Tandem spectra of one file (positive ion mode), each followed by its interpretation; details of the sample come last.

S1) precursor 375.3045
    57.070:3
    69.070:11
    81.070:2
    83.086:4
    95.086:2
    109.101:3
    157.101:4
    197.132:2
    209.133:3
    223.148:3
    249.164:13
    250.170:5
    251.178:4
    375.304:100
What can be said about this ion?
Composition C28H39+; not identified further. (p = 1.00). Observed at 23.8 min.
Annotated peaks: 375.304: C28H39+ (precursor); 249.164: C19H21+; 223.148: C17H19+; 209.133: C16H17+; 197.132: C15H17+; 157.101: C12H13+; 109.101: C8H13+; 95.086: C7H11+; 83.086: C6H11+; 81.070: C6H9+; 69.070: C5H9+; 57.070: C4H9+

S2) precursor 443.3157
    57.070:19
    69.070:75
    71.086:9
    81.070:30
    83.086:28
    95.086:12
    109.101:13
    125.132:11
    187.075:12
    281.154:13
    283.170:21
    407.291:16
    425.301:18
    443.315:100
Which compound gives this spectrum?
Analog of Ergosterol peroxide (CC(C)C(C)C=CC(C)C1CCC2C1(C)CCC1C23C=CC2(CC(O)CCC12C)OO3); mass difference +13.9793, +O -H2. Likely C28H42O4, observed as [M+H]+. The scaffold is a hypothesis. Observed at 23.8 min.
Annotated peaks: 443.315: C28H43O4+ (precursor); 283.170: C19H23O2+; 187.075: C12H11O2+; 109.101: C8H13+; 95.086: C7H11+; 83.086: C6H11+; 81.070: C6H9+; 69.070: C5H9+; 57.070: C4H9+

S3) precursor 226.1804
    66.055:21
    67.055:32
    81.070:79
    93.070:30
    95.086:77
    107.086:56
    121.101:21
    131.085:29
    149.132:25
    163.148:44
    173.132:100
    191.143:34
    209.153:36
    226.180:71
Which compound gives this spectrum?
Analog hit: Brassylic acid | O=C(O)CCCCCCCCCCCC(=O)O | [M+H-H2O]+ | delta -0.9840 | +HN -O. Ion formula C13H24NO2+. Likely change: O replaced by NH (such as acid to amide). Treat the relationship as a lead only. Observed at 23.8 min.
Annotated peaks: 226.180: C13H24NO2+ (precursor); 209.153: C13H21O2+ loss of NH3; 191.143: C13H19O+ loss of H2O + NH3; 173.132: C13H17+ loss of 2 H2O + NH3; 163.148: C12H19+ loss of CH5NO2; 149.132: C11H17+ loss of C2H7NO2; 131.085: C10H11+ loss of C3H13NO2; 121.101: C9H13+; 107.086: C8H11+; 95.086: C7H11+; 93.070: C7H9+; 81.070: C6H9+

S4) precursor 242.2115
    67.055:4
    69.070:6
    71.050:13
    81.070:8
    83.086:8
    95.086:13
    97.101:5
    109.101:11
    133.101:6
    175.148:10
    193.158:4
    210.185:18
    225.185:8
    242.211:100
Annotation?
Composition C14H28NO2+; not identified further. (p = 1.00). Observed at 23.8 min.
Annotated peaks: 242.211: C14H28NO2+ (precursor); 225.185: C14H25O2+ loss of NH3; 210.185: C13H24NO+ loss of CH4O; 193.158: C13H21O+ loss of CH7NO; 175.148: C13H19+ loss of CH9NO2; 133.101: C10H13+; 109.101: C8H13+; 97.101: C7H13+; 95.086: C7H11+; 83.086: C6H11+; 81.070: C6H9+; 71.050: C4H7O+; 69.070: C5H9+; 67.055: C5H7+

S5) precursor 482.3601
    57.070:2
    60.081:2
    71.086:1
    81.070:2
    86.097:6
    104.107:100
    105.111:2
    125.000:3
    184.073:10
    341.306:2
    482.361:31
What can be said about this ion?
C24H52NO6P, seen as [M+H]+: LPC O-16:0. Branching and the place of the chain on the backbone are not determined. (ether lysophosphatidylcholine). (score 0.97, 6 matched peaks). Observed at 23.9 min.
Annotated peaks: 482.361: C24H53NO6P+ (precursor); 184.073: C5H15NO4P+; 125.000: C2H6O4P+; 104.107: C5H14NO+; 86.097: C5H12N+; 60.081: C3H10N+; 57.070: C4H9+

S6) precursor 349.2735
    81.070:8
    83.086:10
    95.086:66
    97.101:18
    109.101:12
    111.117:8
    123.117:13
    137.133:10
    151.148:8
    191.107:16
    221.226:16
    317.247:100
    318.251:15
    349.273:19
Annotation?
Composition C22H37O3+; not identified further. (p = 1.00). Observed at 23.9 min.
Annotated peaks: 349.273: C22H37O3+ (precursor); 317.247: C21H33O2+ loss of CH4O; 221.226: C16H29+; 191.107: C12H15O2+; 151.148: C11H19+; 137.133: C10H17+; 123.117: C9H15+; 111.117: C8H15+; 109.101: C8H13+; 97.101: C7H13+; 95.086: C7H11+; 83.086: C6H11+; 81.070: C6H9+

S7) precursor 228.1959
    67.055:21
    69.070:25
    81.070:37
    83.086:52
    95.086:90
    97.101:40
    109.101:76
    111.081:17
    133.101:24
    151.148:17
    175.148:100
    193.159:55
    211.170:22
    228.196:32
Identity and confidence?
Composition C13H26NO2+; not identified further. Class: Fatty Acyls. (p = 1.00). Observed at 23.9 min.
Annotated peaks: 228.196: C13H26NO2+ (precursor); 211.170: C13H23O2+ loss of NH3; 193.159: C13H21O+ loss of H2O + NH3; 175.148: C13H19+ loss of 2 H2O + NH3; 151.148: C11H19+ loss of C2H7NO2; 133.101: C10H13+ loss of C3H13NO2; 111.081: C7H11O+; 109.101: C8H13+; 97.101: C7H13+; 95.086: C7H11+; 83.086: C6H11+; 81.070: C6H9+; 69.070: C5H9+; 67.055: C5H7+

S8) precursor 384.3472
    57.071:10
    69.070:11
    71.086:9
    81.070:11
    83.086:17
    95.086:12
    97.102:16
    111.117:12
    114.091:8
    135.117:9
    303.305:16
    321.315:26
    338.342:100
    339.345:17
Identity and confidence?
Likely formula C23H45NO3 ([M+H]+, ion C23H46NO3+). (p = 0.99). Observed at 23.9 min.
Annotated peaks: 338.342: C22H44NO+ loss of CH2O2; 321.315: C22H41O+ loss of CH5NO2; 303.305: C22H39+ loss of CH7NO3; 135.117: C10H15+; 114.091: C6H12NO+; 111.117: C8H15+; 97.102: C7H13+; 95.086: C7H11+; 83.086: C6H11+; 81.070: C6H9+; 71.086: C5H11+; 69.070: C5H9+; 57.071: C4H9+

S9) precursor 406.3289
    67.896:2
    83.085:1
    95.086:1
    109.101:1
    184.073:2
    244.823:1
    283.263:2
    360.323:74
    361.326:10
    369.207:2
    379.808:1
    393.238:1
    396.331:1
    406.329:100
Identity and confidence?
Likely formula C23H45NO3 ([M+Na]+, ion C23H45NNaO3+). Another ion of the same compound would help confirm this. (p = 0.92). Observed at 23.9 min.
Annotated peaks: 406.329: C23H45NNaO3+ (precursor); 360.323: C22H43NNaO+ loss of CH2O2

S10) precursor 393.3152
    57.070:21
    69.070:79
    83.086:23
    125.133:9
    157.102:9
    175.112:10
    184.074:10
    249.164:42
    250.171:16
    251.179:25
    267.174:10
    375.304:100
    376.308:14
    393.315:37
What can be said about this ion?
Composition C28H41O+; not identified further. (p = 0.97). Observed at 23.9 min.
Annotated peaks: 393.315: C28H41O+ (precursor); 375.304: C28H39+ loss of H2O; 249.164: C19H21+; 175.112: C12H15O+; 157.102: C12H13+; 125.133: C9H17+; 83.086: C6H11+; 69.070: C5H9+; 57.070: C4H9+

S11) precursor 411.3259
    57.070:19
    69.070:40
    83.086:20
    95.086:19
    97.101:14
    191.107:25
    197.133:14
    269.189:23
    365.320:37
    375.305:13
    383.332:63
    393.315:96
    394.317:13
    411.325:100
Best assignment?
Composition C28H43O2+; not identified further. Class: Steroids and steroid derivatives. (p = 1.00). Observed at 23.9 min.
Annotated peaks: 411.325: C28H43O2+ (precursor); 393.315: C28H41O+ loss of H2O; 383.332: C27H43O+ loss of CO; 375.305: C28H39+ loss of 2 H2O; 365.320: C27H41+ loss of CH2O2; 197.133: C15H17+; 191.107: C12H15O2+; 97.101: C7H13+; 95.086: C7H11+; 83.086: C6H11+; 69.070: C5H9+; 57.070: C4H9+
Possible structures (probability): 3beta,5alpha-dihydroxyergosta-7,22-dien-6-one, CC(C)C(C)C=CC(C)C1CCC2C3=CC(=O)C4(O)CC(O)CCC4(C)C3CCC21C as [M+H-H2O]+ (0.09); CC(C)C(C)C=CC(C)C1CCC2C3=C(CCC21C)C1(C)CCCCC12OC2C3=O as [M+H]+ (in silico) (0.03); other (0.88)

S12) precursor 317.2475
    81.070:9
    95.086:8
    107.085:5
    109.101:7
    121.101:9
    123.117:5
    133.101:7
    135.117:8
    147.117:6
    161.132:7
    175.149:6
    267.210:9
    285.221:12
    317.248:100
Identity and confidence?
Composition C21H33O2+; not identified further. (p = 1.00). Observed at 23.9 min.
Annotated peaks: 317.248: C21H33O2+ (precursor); 285.221: C20H29O+ loss of CH4O; 267.210: C20H27+ loss of CH6O2; 175.149: C13H19+; 161.132: C12H17+; 147.117: C11H15+; 135.117: C10H15+; 133.101: C10H13+; 123.117: C9H15+; 121.101: C9H13+; 109.101: C8H13+; 107.085: C8H11+; 95.086: C7H11+; 81.070: C6H9+

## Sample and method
Sample origin: Pavona decussata
Instrument: ThermoTM Q-ExactiveTM mass spectrometer
Preparation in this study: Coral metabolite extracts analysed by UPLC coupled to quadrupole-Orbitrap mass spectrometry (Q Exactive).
Sample: material: coral
Title: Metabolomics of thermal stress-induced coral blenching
